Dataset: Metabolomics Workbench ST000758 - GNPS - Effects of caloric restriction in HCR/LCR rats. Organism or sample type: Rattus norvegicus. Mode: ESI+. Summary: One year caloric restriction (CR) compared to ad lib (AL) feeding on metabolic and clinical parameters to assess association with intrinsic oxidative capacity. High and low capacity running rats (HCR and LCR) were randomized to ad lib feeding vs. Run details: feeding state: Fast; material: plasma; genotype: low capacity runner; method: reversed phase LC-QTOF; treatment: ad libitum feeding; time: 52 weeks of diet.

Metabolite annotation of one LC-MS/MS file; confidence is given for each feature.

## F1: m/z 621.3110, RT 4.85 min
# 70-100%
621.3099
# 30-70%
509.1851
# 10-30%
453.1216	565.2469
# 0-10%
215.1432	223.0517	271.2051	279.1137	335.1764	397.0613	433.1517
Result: C33H51O7P2+; most likely C33H50O7P2 as [M+H]+. No structure assigned. Likely class: Benzene and substituted derivatives.
Assigned peaks: 621.3099: C33H51O7P2+ (precursor) | 565.2469: C29H43O7P2+ loss of C4H8 | 509.1851: C25H35O7P2+ | 453.1216: C21H27O7P2+ | 433.1517: C19H31O7P2+ | 397.0613: C17H19O7P2+ | 271.2051: C19H27O+ | 223.0517: C11H12O3P+ | 215.1432: C15H19O+
Chance of each structure for C33H50O7P2 [M+H]+: 0.30 CC(C)(C)c1ccc(OP2OCC3(CO2)COP(=O)(Oc2ccc(C(C)(C)C)cc2C(C)(C)C)OC3)c(C(C)(C)C)c1 | 0.04 CC(C)(C)c1ccc(OP2(=O)OCC3(CO2)COP(=O)(c2ccc(C(C)(C)C)cc2C(C)(C)C)OC3)c(C(C)(C)C)c1 (in silico) | 0.66 something else

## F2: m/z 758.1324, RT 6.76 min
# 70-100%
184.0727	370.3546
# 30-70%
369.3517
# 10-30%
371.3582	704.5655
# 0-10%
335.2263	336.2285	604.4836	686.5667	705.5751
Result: No confident match or formula.

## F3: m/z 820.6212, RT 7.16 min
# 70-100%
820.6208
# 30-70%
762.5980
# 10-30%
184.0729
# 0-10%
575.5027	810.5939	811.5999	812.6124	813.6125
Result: [M+H]+ of PC O-40:6, C48H86NO7P (rule-based lipid annotation).
Assigned peaks: 820.6208: C48H87NO7P+ (precursor) | 762.5980: C46H83O6P+• | 575.5027: C37H67O4+ | 184.0729: C5H15NO4P+

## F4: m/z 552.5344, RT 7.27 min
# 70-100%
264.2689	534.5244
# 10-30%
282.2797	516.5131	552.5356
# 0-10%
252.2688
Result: Fragments are those of a ceramide. Mass fits Cer 18:1;O2/17:0, C35H69NO3, as [M+H]+.
Assigned peaks: 552.5356: C35H70NO3+ (precursor) | 534.5244: C35H68NO2+ loss of H2O | 516.5131: C35H66NO+ loss of 2 H2O | 282.2797: C18H36NO+ | 264.2689: C18H34N+ | 252.2688: C17H34N+

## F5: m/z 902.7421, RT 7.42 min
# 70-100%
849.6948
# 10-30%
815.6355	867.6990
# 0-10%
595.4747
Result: No annotation.

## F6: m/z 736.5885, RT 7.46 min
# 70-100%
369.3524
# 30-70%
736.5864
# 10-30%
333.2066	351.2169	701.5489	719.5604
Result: C47H78NO5+; most likely C47H74O5 as [M+NH4]+. No structure assigned. Likely class: Steroids and steroid derivatives.
Assigned peaks: 736.5864: C47H78NO5+ (precursor) | 719.5604: C47H75O5+ loss of NH3 | 701.5489: C47H73O4+ loss of H2O + NH3 | 369.3524: C27H45+ | 351.2169: C20H31O5+ | 333.2066: C20H29O4+

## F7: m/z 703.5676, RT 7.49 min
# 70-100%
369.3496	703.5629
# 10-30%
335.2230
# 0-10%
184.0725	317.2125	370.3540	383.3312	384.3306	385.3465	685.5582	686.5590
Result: The ion is C47H75O4+.
Assigned peaks: 703.5629: C47H75O4+ (precursor) | 685.5582: C47H73O3+ loss of H2O | 385.3465: C27H45O+ | 383.3312: C27H43O+ | 369.3496: C27H45+ | 335.2230: C20H31O4+ | 317.2125: C20H29O3+

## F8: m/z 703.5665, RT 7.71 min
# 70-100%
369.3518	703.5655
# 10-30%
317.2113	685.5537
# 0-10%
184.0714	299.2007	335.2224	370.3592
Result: The ion is C47H75O4+. Likely class: Steroids and steroid derivatives.
Assigned peaks: 703.5655: C47H75O4+ (precursor) | 685.5537: C47H73O3+ loss of H2O | 369.3518: C27H45+ | 335.2224: C20H31O4+ | 317.2113: C20H29O3+ | 299.2007: C20H27O2+

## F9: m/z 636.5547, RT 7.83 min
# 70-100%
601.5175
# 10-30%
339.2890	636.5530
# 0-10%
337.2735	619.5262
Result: C39H74NO5+; most likely C39H70O5 as [M+NH4]+. No structure assigned. Likely class: Glycerolipids.
Assigned peaks: 636.5530: C39H74NO5+ (precursor) | 619.5262: C39H71O5+ loss of NH3 | 601.5175: C39H69O4+ loss of H2O + NH3 | 339.2890: C21H39O3+ | 337.2735: C21H37O3+

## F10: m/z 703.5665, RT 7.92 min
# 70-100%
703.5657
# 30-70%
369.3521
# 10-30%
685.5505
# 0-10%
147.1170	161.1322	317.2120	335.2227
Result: The ion is C47H75O4+. Likely class: Steroids and steroid derivatives.
Assigned peaks: 703.5657: C47H75O4+ (precursor) | 369.3521: C27H45+ | 335.2227: C20H31O4+ | 317.2120: C20H29O3+ | 161.1322: C12H17+ | 147.1170: C11H15+

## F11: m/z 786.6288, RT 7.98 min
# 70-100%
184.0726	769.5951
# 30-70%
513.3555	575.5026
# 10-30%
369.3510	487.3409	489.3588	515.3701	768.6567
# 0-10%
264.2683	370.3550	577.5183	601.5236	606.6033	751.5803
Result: Not annotated.

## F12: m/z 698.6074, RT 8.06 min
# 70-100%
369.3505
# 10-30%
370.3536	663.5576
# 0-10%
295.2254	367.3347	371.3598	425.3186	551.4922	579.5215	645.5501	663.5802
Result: C45H80NO4+; most likely C45H76O4 as [M+NH4]+. No structure assigned. Likely class: Steroids and steroid derivatives.
Assigned peaks: 369.3505: C27H45+ | 367.3347: C27H43+ | 295.2254: C18H31O3+

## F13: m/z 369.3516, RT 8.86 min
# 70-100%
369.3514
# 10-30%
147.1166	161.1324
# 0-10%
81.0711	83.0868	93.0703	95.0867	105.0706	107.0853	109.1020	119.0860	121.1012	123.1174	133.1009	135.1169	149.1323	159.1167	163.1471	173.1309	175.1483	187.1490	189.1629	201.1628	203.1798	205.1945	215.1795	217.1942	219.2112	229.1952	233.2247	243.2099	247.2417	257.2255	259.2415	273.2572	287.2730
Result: The ion is C27H45+. Likely class: Steroids and steroid derivatives. Possibly formed in the source.
Assigned peaks: 369.3514: C27H45+ (precursor) | 287.2730: C21H35+ loss of C6H10 | 273.2572: C20H33+ loss of C7H12 | 259.2415: C19H31+ | 257.2255: C19H29+ | 247.2417: C18H31+ | 243.2099: C18H27+ | 229.1952: C17H25+ | 219.2112: C16H27+ | 217.1942: C16H25+ | 215.1795: C16H23+ | 205.1945: C15H25+ | 203.1798: C15H23+ | 201.1628: C15H21+ | 189.1629: C14H21+ | 187.1490: C14H19+ | 175.1483: C13H19+ | 163.1471: C12H19+ | 161.1324: C12H17+ | 159.1167: C12H15+ | 149.1323: C11H17+ | 147.1166: C11H15+ | 135.1169: C10H15+ | 133.1009: C10H13+ | 123.1174: C9H15+ | 121.1012: C9H13+ | 119.0860: C9H11+ | 109.1020: C8H13+ | 107.0853: C8H11+ | 105.0706: C8H9+ | 95.0867: C7H11+ | 93.0703: C7H9+ | 83.0868: C6H11+

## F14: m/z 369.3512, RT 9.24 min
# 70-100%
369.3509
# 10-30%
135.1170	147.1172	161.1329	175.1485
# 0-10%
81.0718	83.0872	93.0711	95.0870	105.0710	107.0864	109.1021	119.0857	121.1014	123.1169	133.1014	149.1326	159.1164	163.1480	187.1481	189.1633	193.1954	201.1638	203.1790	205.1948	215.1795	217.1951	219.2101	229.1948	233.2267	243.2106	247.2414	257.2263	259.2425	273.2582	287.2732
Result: The ion is C27H45+. Likely class: Steroids and steroid derivatives.
Assigned peaks: 369.3509: C27H45+ (precursor) | 287.2732: C21H35+ loss of C6H10 | 273.2582: C20H33+ loss of C7H12 | 259.2425: C19H31+ | 257.2263: C19H29+ | 247.2414: C18H31+ | 243.2106: C18H27+ | 233.2267: C17H29+ | 229.1948: C17H25+ | 219.2101: C16H27+ | 217.1951: C16H25+ | 215.1795: C16H23+ | 205.1948: C15H25+ | 203.1790: C15H23+ | 201.1638: C15H21+ | 193.1954: C14H25+ | 189.1633: C14H21+ | 187.1481: C14H19+ | 175.1485: C13H19+ | 163.1480: C12H19+ | 161.1329: C12H17+ | 159.1164: C12H15+ | 149.1326: C11H17+ | 147.1172: C11H15+ | 135.1170: C10H15+ | 133.1014: C10H13+ | 123.1169: C9H15+ | 121.1014: C9H13+ | 119.0857: C9H11+ | 109.1021: C8H13+ | 107.0864: C8H11+ | 105.0710: C8H9+ | 93.0711: C7H9+

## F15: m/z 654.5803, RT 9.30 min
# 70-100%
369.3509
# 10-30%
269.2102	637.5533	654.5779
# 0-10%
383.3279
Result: C43H76NO3+; most likely C43H72O3 as [M+NH4]+. No structure assigned.
Assigned peaks: 654.5779: C43H76NO3+ (precursor) | 637.5533: C43H73O3+ loss of NH3 | 369.3509: C27H45+ | 269.2102: C16H29O3+

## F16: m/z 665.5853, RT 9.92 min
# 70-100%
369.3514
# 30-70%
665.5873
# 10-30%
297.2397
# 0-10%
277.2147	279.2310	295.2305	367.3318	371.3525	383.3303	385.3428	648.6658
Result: [M+H]+ of CE 18:2;O, C45H76O3.
Assigned peaks: 665.5873: C45H77O3+ (precursor) | 383.3303: C27H43O+ | 371.3525: C23H47O3+ | 369.3514: C27H45+ | 279.2310: C18H31O2+ | 277.2147: C18H29O2+

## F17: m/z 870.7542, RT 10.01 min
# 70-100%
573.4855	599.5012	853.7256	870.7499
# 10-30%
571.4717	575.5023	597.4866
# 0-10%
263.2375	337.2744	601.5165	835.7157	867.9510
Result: triacylglycerol; TG 52:5; C55H96O6; [M+NH4]+.
Assigned peaks: 870.7499: C55H100NO6+ (precursor) | 853.7256: C55H97O6+ loss of NH3 | 835.7157: C55H95O5+ loss of H2O + NH3 | 601.5165: C39H69O4+ | 599.5012: C39H67O4+ | 597.4866: C39H65O4+ | 575.5023: C37H67O4+ | 573.4855: C37H65O4+ | 571.4717: C37H63O4+ | 337.2744: C21H37O3+ | 263.2375: C18H31O+

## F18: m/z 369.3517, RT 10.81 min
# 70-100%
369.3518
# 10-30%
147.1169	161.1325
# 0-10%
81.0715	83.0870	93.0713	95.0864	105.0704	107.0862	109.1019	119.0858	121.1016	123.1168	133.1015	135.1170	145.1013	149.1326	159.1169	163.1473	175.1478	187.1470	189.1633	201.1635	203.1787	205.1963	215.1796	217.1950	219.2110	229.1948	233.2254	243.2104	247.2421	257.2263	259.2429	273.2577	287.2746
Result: The ion is C27H45+.
Assigned peaks: 369.3518: C27H45+ (precursor) | 287.2746: C21H35+ loss of C6H10 | 273.2577: C20H33+ loss of C7H12 | 259.2429: C19H31+ | 257.2263: C19H29+ | 247.2421: C18H31+ | 243.2104: C18H27+ | 233.2254: C17H29+ | 229.1948: C17H25+ | 219.2110: C16H27+ | 217.1950: C16H25+ | 215.1796: C16H23+ | 205.1963: C15H25+ | 203.1787: C15H23+ | 201.1635: C15H21+ | 189.1633: C14H21+ | 187.1470: C14H19+ | 175.1478: C13H19+ | 163.1473: C12H19+ | 161.1325: C12H17+ | 159.1169: C12H15+ | 149.1326: C11H17+ | 147.1169: C11H15+ | 145.1013: C11H13+ | 135.1170: C10H15+ | 133.1015: C10H13+ | 123.1168: C9H15+ | 121.1016: C9H13+ | 119.0858: C9H11+ | 109.1019: C8H13+ | 107.0862: C8H11+ | 105.0704: C8H9+ | 95.0864: C7H11+
